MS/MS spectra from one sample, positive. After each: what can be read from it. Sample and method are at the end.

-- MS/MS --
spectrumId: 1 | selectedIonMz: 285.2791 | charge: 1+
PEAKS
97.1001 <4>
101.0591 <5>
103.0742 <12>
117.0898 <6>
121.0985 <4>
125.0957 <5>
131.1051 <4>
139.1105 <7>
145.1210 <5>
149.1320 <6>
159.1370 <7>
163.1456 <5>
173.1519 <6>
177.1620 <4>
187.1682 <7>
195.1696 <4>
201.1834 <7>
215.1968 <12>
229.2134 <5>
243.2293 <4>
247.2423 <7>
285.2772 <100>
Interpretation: C18H37O2+; most likely C18H36O2 as [M+H]+. No structure assigned. Class: Fatty Acyls. Observed at 1.9 min.
Fragment ions: m/z 285.2772 C18H37O2+ (precursor); m/z 243.2293 C15H31O2+ (loss of C3H6); m/z 229.2134 C14H29O2+ (loss of C4H8); m/z 215.1968 C13H27O2+ (loss of C5H10); m/z 201.1834 C12H25O2+ (loss of C6H12); m/z 187.1682 C11H23O2+ (loss of C7H14); m/z 173.1519 C10H21O2+; m/z 159.1370 C9H19O2+; m/z 149.1320 C11H17+; m/z 145.1210 C8H17O2+; m/z 139.1105 C9H15O+; m/z 131.1051 C7H15O2+; m/z 125.0957 C8H13O+; m/z 117.0898 C6H13O2+; m/z 103.0742 C5H11O2+; m/z 101.0591 C5H9O2+; m/z 97.1001 C7H13+

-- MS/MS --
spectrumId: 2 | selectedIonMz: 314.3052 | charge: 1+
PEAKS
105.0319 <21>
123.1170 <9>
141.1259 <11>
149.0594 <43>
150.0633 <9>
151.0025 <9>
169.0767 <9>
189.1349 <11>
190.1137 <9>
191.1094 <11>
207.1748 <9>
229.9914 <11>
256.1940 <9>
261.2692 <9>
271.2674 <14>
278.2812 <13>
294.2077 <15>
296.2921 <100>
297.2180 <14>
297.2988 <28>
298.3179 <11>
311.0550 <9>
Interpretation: Composition C19H40NO2+; not identified further. Observed at 5.6 min.
Fragment ions: m/z 296.2921 C19H38NO+ (loss of H2O); m/z 278.2812 C19H36N+ (loss of 2 H2O); m/z 141.1259 C9H17O+; m/z 123.1170 C9H15+

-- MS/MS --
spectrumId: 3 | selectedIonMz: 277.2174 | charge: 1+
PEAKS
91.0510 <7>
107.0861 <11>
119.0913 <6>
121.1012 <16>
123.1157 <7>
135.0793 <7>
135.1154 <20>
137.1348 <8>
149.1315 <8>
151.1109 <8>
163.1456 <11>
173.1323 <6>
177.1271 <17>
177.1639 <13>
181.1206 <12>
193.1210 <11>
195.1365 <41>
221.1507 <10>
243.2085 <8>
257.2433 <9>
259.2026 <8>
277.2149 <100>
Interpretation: Composition C18H29O2+; not identified further. Observed at 5.9 min.
Fragment ions: m/z 277.2149 C18H29O2+ (precursor); m/z 259.2026 C18H27O+ (loss of H2O); m/z 221.1507 C14H21O2+ (loss of C4H8); m/z 195.1365 C12H19O2+ (loss of C6H10); m/z 193.1210 C12H17O2+ (loss of C6H12); m/z 181.1206 C11H17O2+ (loss of C7H12); m/z 177.1639 C13H21+; m/z 177.1271 C12H17O+; m/z 173.1323 C13H17+; m/z 163.1456 C12H19+; m/z 151.1109 C10H15O+; m/z 149.1315 C11H17+; m/z 135.1154 C10H15+; m/z 135.0793 C9H11O+; m/z 123.1157 C9H15+; m/z 121.1012 C9H13+; m/z 107.0861 C8H11+

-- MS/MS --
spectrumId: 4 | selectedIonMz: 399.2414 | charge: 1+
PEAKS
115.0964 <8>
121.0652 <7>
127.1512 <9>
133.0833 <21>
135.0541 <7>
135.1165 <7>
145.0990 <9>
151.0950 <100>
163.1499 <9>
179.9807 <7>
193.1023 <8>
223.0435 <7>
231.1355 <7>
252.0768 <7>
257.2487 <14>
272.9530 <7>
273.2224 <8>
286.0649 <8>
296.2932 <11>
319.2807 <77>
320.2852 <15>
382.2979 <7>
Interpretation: C18H39O7S+; most likely C18H38O7S as [M+H]+. No structure assigned. Class: Organic sulfuric acids and derivatives. Observed at 6.3 min.
Fragment ions: m/z 319.2807 C18H39O4+ (loss of SO3); m/z 273.2224 C16H33OS+; m/z 257.2487 C16H33O2+; m/z 151.0950 C6H15O4+; m/z 145.0990 C11H13+; m/z 135.1165 C10H15+; m/z 133.0833 C6H13O3+; m/z 121.0652 C8H9O+
Candidates for C18H38O7S [M+H]+, with the chance of each: 55% 2-[2-(2-dodecoxyethoxy)ethoxy]ethyl hydrogen sulfate, CCCCCCCCCCCCOCCOCCOCCOS(=O)(=O)O; 45% something else

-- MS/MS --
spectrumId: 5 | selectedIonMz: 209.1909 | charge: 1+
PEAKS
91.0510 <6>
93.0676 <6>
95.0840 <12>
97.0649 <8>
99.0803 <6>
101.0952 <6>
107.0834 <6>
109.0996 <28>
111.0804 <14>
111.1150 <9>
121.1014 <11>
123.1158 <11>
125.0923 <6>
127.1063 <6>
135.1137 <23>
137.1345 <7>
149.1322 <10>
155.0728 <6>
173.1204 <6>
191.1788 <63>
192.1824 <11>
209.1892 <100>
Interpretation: Composition C14H25O+; not identified further. Observed at 6.5 min.
Fragment ions: m/z 209.1892 C14H25O+ (precursor); m/z 191.1788 C14H23+ (loss of H2O); m/z 149.1322 C11H17+ (loss of C3H8O); m/z 123.1158 C9H15+ (loss of C5H10O); m/z 121.1014 C9H13+ (loss of C5H12O); m/z 111.1150 C8H15+ (loss of C6H10O); m/z 111.0804 C7H11O+ (loss of C7H14); m/z 109.0996 C8H13+; m/z 107.0834 C8H11+; m/z 101.0952 C6H13O+; m/z 99.0803 C6H11O+; m/z 97.0649 C6H9O+; m/z 95.0840 C7H11+; m/z 93.0676 C7H9+

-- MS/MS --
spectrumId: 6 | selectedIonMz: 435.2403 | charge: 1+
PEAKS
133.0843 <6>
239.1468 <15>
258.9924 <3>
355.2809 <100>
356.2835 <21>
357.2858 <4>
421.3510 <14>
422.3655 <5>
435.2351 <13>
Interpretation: C19H40NaO7S+; most likely C19H40O7S as [M+Na]+. No structure assigned. Observed at 6.7 min.
Fragment ions: m/z 435.2351 C19H40NaO7S+ (precursor); m/z 355.2809 C19H40NaO4+ (loss of SO3); m/z 133.0843 C6H13O3+
Candidates for C19H40O7S [M+Na]+, with the chance of each: 46% 2-[2-(2-tridecoxyethoxy)ethoxy]ethyl hydrogen sulfate, CCCCCCCCCCCCCOCCOCCOCCOS(=O)(=O)O; 54% something else

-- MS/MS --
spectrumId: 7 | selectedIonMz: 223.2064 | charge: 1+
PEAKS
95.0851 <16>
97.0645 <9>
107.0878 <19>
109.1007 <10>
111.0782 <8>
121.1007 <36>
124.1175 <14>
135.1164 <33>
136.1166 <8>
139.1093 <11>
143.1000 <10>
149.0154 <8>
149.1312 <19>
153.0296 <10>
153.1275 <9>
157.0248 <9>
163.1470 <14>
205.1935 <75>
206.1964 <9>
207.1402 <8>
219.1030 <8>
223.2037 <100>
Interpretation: Composition C15H27O+; not identified further. Observed at 6.9 min.
Fragment ions: m/z 223.2037 C15H27O+ (precursor); m/z 205.1935 C15H25+ (loss of H2O); m/z 163.1470 C12H19+ (loss of C3H8O); m/z 153.1275 C10H17O+ (loss of C5H10); m/z 149.1312 C11H17+ (loss of C4H10O); m/z 139.1093 C9H15O+ (loss of C6H12); m/z 135.1164 C10H15+ (loss of C5H12O); m/z 121.1007 C9H13+; m/z 111.0782 C7H11O+; m/z 109.1007 C8H13+; m/z 97.0645 C6H9O+; m/z 95.0851 C7H11+
Candidates for C15H26O [M+H]+, with the chance of each: 26% Bisabolol, CC(C)=CCCC(C)(O)C1CC=C(C)CC1; 16% nerolidol, C=CC(C)(O)CCC=C(C)CCC=C(C)C; 6% gamma-Eudesmol, CC1=C2CC(C(C)(C)O)CCC2(C)CCC1; 4% b-Eudesmol, C=C1CCCC2(C)CCC(C(C)(C)O)CC12; 48% something else

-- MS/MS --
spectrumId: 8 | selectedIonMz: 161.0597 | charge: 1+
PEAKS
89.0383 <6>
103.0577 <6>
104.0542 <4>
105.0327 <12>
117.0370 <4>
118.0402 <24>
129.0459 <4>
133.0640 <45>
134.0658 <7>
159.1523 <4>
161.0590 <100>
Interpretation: Composition C10H9O2+; not identified further. May be an in-source fragment. Observed at 7.2 min.
Fragment ions: m/z 161.0590 C10H9O2+ (precursor); m/z 133.0640 C9H9O+ (loss of CO); m/z 105.0327 C7H5O+ (loss of C3H4O); m/z 89.0383 C7H5+ (loss of C3H4O2)

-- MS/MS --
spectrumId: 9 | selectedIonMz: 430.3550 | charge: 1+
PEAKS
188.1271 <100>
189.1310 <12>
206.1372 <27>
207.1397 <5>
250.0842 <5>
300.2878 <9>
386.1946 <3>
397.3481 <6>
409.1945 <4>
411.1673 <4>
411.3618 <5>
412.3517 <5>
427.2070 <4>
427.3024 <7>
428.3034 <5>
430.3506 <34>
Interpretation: C24H48NO5+; most likely C24H47NO5 as [M+H]+. No structure assigned. Class: Fatty Acyls. Observed at 7.3 min.
Fragment ions: m/z 430.3506 C24H48NO5+ (precursor); m/z 300.2878 C18H38NO2+; m/z 206.1372 C9H20NO4+; m/z 188.1271 C9H18NO3+

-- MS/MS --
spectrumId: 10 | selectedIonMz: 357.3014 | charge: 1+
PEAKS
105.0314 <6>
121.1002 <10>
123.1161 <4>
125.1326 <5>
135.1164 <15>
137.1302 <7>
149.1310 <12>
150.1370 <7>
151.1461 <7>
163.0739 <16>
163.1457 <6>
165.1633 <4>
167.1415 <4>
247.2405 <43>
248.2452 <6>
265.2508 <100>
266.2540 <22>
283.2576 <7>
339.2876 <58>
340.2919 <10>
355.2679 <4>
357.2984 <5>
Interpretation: C21H41O4+; most likely C21H40O4 as [M+H]+. No structure assigned. Class: Glycerolipids. Observed at 7.4 min.
Fragment ions: m/z 357.2984 C21H41O4+ (precursor); m/z 339.2876 C21H39O3+ (loss of H2O); m/z 265.2508 C18H33O+ (loss of C3H8O3); m/z 247.2405 C18H31+; m/z 167.1415 C11H19O+; m/z 165.1633 C12H21+; m/z 163.1457 C12H19+; m/z 151.1461 C11H19+; m/z 149.1310 C11H17+; m/z 137.1302 C10H17+; m/z 135.1164 C10H15+; m/z 125.1326 C9H17+; m/z 123.1161 C9H15+; m/z 121.1002 C9H13+; m/z 105.0314 C7H5O+

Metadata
Species: Homo sapiens
Mass spectrometer: maXis
Material: skin swab
Title: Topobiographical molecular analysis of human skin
